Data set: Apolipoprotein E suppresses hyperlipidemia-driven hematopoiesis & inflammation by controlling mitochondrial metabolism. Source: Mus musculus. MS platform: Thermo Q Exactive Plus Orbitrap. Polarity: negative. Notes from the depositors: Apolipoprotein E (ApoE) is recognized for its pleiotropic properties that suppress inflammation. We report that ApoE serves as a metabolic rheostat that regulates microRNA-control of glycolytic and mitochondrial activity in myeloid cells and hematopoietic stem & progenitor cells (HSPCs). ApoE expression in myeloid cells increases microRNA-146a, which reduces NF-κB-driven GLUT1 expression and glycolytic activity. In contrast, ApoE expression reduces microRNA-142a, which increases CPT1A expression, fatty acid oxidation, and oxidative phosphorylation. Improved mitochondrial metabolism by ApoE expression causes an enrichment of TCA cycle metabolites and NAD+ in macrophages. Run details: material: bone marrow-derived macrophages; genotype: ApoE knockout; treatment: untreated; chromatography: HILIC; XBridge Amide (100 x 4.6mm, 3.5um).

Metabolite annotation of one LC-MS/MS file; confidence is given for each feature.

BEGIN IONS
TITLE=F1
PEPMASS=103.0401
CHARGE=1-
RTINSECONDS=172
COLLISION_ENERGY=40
57.0346 29 C3H5O- (CH2O2 lost)
59.0138 100 C2H3O2- (C2H4O lost)
65.0589 15
67.0413 19
73.0297 72 C3H5O2- (CH2O lost)
103.0400 49 C4H7O3- precursor
END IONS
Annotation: Ion formula C4H7O3-; adduct and structure open. Class: Organooxygen compounds. (p = 1.00)

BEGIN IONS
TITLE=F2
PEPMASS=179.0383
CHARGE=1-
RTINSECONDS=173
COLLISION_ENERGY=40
59.0138 100 C2H3O2-
61.9956 6
71.0138 15 C3H3O2-
80.0368 7
89.0246 18 C3H5O3- (C3H6OS lost)
91.8656 6
101.0242 19 C4H5O3- (C2H6OS lost)
END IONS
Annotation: C6H11O4S-; most likely C6H12O4S as [M-H]-. No structure assigned. Class: Organooxygen compounds. (p = 0.95)

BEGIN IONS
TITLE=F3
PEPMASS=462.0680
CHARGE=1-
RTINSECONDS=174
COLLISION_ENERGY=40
59.0138 5 C2H3O2-
96.9603 4
121.0297 100 C7H5O2-
209.0457 34 C10H9O5-
END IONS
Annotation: Formula C20H17NO12 ([M-H]-), rings plus double bonds: 13. No structure assigned.
